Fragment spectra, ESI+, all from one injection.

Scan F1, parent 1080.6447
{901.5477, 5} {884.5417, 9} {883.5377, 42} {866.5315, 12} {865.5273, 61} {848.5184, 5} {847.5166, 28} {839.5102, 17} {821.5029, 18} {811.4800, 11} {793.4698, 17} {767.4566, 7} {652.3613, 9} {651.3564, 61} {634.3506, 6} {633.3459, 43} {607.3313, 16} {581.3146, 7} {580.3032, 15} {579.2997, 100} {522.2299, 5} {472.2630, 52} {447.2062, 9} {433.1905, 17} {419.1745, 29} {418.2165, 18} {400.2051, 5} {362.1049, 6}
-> No annotation. Retention 11.7 min.

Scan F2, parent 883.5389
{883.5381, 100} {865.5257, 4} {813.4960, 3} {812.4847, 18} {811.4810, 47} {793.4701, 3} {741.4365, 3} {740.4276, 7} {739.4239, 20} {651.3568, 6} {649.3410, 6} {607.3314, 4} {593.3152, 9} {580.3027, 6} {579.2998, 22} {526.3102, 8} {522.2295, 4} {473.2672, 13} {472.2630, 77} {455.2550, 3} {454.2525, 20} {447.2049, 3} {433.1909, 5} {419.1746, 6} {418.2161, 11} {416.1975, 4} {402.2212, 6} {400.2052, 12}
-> Unassigned. Retention 12.1 min.

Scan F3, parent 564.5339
{327.3081, 3} {326.3048, 26} [C20H40NO2+] {309.3004, 10} {308.2942, 100} [C20H38NO+] {300.2892, 17} [C18H38NO2+] {283.2860, 5} {282.2787, 68} [C18H36NO+] {62.0602, 47} [C2H8NO+]
-> C36H70NO3+; most likely C36H69NO3 as [M+H]+. No structure assigned. (p = 0.92). Retention 12.0 min.
Structure candidates for C36H69NO3 [M+H]+, most likely first: N-hexadecanoyl-N-(2-hydroxyethyl)octadec-9-enamide, CCCCCCCCC=CCCCCCCCC(=O)N(CCO)C(=O)CCCCCCCCCCCCCCC, p=19%; CCCCCCCCC=CCCCCCCCC(=O)NCCOC(=O)CCCCCCCCCCCCCCC (in silico), p=10%; CCCCCCCCC=CCCCCCCCC(=O)OCCNC(=O)CCCCCCCCCCCCCCC (in silico), p=7%; none of these, p=64%

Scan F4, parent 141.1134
{141.1133, 100} [precursor] {113.0902, 1} {112.0868, 35} [C5H10N3+ loss of CH3N] {98.0712, 12} [C4H8N3+ loss of C2H5N] {85.0759, 15} [C4H9N2+ loss of C2H4N2] {71.0603, 3} [C3H7N2+ loss of C3H6N2] {58.0654, 3} [C3H8N+ loss of C3H5N3]
-> Methenamine, C6H12N4, [M+H]+, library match (level 2). SMILES C1N2CN3CN(C2)CN1C3. Retention 12.1 min.

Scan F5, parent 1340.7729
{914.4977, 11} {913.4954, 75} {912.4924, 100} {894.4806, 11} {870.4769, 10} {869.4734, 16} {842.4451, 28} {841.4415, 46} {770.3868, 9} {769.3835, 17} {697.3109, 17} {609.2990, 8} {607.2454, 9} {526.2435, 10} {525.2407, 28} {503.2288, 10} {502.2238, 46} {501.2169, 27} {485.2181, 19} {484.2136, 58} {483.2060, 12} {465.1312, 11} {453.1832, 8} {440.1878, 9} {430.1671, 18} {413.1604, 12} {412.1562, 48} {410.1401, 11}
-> Unassigned. Retention 12.0 min.

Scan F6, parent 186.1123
{181.9506, 14} {167.1064, 18} {163.9643, 12} {163.9402, 16} {146.9612, 10} {134.9622, 19} {128.9505, 9} {123.9452, 11} {123.1167, 11} {123.0804, 11} [C8H11O+ loss of CH5NO2] {121.1011, 31} {119.9751, 26} {118.9673, 18} {117.9595, 14} {116.9516, 18} {113.9636, 9} {102.0913, 85} [C5H12NO+ loss of C4H4O2] {102.0549, 81} [C4H8NO2+ loss of C5H8O] {95.0855, 8} [C7H11+ loss of C2H5NO3] {93.0698, 10} [C7H9+ loss of C2H7NO3] {88.0215, 8} {85.0647, 12} [C5H9O+] {85.0284, 48} [C4H5O2+] {81.0698, 44} [C6H9+] {79.0543, 8} [C6H7+] {67.0543, 13} [C5H7+] {57.0701, 100} [C4H9+] {55.9347, 15}
-> C9H16NO3+; most likely C9H15NO3 as [M+H]+. No structure assigned. (p = 0.96). Retention 12.5 min.
Structure candidates for C9H15NO3 [M+H]+, most likely first: 2-methyl-N-(3-oxobutanoyl)butanamide, CCC(C)C(=O)NC(=O)CC(C)=O, p=4%; N-(3-oxobutanoyl)pentanamide, CCCCC(=O)NC(=O)CC(C)=O, p=3%; CC(=O)CC(=O)NC(=O)CC(C)C (in silico), p=3%; none of these, p=90%

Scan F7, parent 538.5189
{300.2893, 17} [C18H38NO2+] {283.2869, 8} {283.2583, 2} {282.2788, 100} [C18H36NO+] {62.0602, 30} [C2H8NO+]
-> C34H68NO3+; most likely C34H67NO3 as [M+H]+. No structure assigned. (p = 0.96). Retention 12.0 min.
Structure candidates for C34H67NO3 [M+H]+, most likely first: 2-(hexadecanoylamino)ethyl hexadecanoate, CCCCCCCCCCCCCCCC(=O)NCCOC(=O)CCCCCCCCCCCCCCC, p=16%; N-hexadecanoyl-N-(2-hydroxyethyl)hexadecanamide, CCCCCCCCCCCCCCCC(=O)N(CCO)C(=O)CCCCCCCCCCCCCCC, p=16%; 2-(2-heptylnonanoylamino)ethyl 2-hexyldecanoate, CCCCCCCCC(CCCCCC)C(=O)OCCNC(=O)C(CCCCCCC)CCCCCCC, p=4%; none of these, p=64%

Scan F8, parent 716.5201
{575.5022, 6} [C37H67O4+] {337.2730, 3} {314.2766, 3} {313.2731, 21} [C19H37O3+] {307.2819, 13} {306.2786, 100} [C20H36NO+] {282.2787, 16} [C18H36NO+] {109.1011, 3} {95.0854, 5} [C7H11+] {85.1010, 2} {83.0854, 3} {81.0698, 5} [C6H9+] {71.0855, 4} [C5H11+] {69.0699, 3} {67.0543, 3} {57.0701, 4} [C4H9+]
-> Lipid PE 34:2 (C39H74NO8P, [M+H]+); chains and positions are not fixed. (p = 0.92). Retention 12.0 min.

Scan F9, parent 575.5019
{575.5013, 100} [precursor] {280.2628, 6} {263.2593, 12} {263.2301, 6} {262.2526, 51} {239.2367, 8} [C16H31O+] {137.1323, 8} [C10H17+] {135.1165, 9} [C10H15+] {133.1010, 10} [C10H13+] {123.1166, 21} [C9H15+] {121.1010, 12} {119.0855, 8} [C9H11+] {109.1011, 43} [C8H13+] {107.0854, 12} [C8H11+] {105.0697, 8} [C8H9+] {97.1011, 18} [C7H13+] {95.0854, 85} [C7H11+] {93.0697, 19} [C7H9+] {91.0541, 9} [C7H7+] {85.1011, 30} [C6H13+] {83.0854, 30} [C6H11+] {81.0698, 83} [C6H9+] {79.0542, 13} [C6H7+] {71.0855, 46} [C5H11+] {69.0699, 28} [C5H9+] {67.0543, 61} [C5H7+] {57.0701, 51} [C4H9+] {55.0545, 14} [C4H7+]
-> Composition C37H67O4+; not identified further. (p = 1.00). Retention 12.1 min.

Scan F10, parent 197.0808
{197.0807, 100} [precursor] {181.0856, 44} {180.1016, 25} {178.0860, 6} {171.1012, 7} {156.1017, 12} {153.0907, 88} [C9H13O2+ loss of CO2] {151.0753, 8} [C9H11O2+ loss of CH2O2] {143.0338, 6} [C6H7O4+ loss of C4H6] {142.0497, 40} {139.0751, 22} [C8H11O2+ loss of C2H2O2] {139.0388, 29} [C7H7O3+ loss of C3H6O] {138.0912, 6} {137.0595, 67} [C8H9O2+ loss of C2H4O2] {135.0802, 8} [C9H11O+ loss of CH2O3] {133.0647, 7} [C9H9O+ loss of CH2O2 + H2O] {125.0595, 29} [C7H9O2+ loss of C3H4O2] {125.0231, 37} [C6H5O3+ loss of C4H8O] {124.0392, 6} {115.0388, 18} [C5H7O3+ loss of C5H6O] {111.0803, 12} [C7H11O+ loss of C3H2O3] {109.0646, 27} [C7H9O+ loss of C3H4O3] {100.0392, 9} {97.0283, 9} [C5H5O2+] {91.0541, 11} [C7H7+] {86.0963, 5} {83.0126, 7} [C4H3O2+] {81.0698, 23} [C6H9+]
-> Composition C10H13O4+; not identified further. (p = 0.99). Retention 11.8 min.

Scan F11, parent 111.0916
{111.0915, 100} [precursor] {96.0682, 2} {95.0602, 4} [C5H7N2+ loss of CH4] {94.0650, 5} [C6H8N+ loss of NH3] {93.0697, 1} {93.0447, 1} {88.0041, 1} {85.0759, 3} [C4H9N2+ loss of C2H2] {84.0807, 3} [C5H10N+ loss of HCN] {84.0557, 1} {83.0854, 1} {83.0602, 4} [C4H7N2+ loss of C2H4] {82.0651, 1} [C5H8N+ loss of CH3N] {82.0525, 1} {81.0448, 1} {71.0730, 1} {71.0603, 8} [C3H7N2+ loss of C3H4] {70.0651, 21} [C4H8N+ loss of C2H3N] {69.0447, 7} [C3H5N2+ loss of C3H6] {68.0495, 8} [C4H6N+ loss of C2H5N] {67.0543, 1} {58.0653, 1} [C3H8N+ loss of C3H3N] {56.0497, 2} [C3H6N+ loss of C3H5N] {55.0545, 1} {54.0341, 1} [C3H4N+ loss of C3H7N]
-> Composition C6H11N2+; not identified further. (p = 1.00). Retention 11.7 min.

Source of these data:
Organism or sample type: Alternaria
Instrument: Q Exactive
Run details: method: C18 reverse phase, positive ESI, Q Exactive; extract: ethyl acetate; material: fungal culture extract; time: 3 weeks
Study: Chemical and Genetic Fungal Diversity
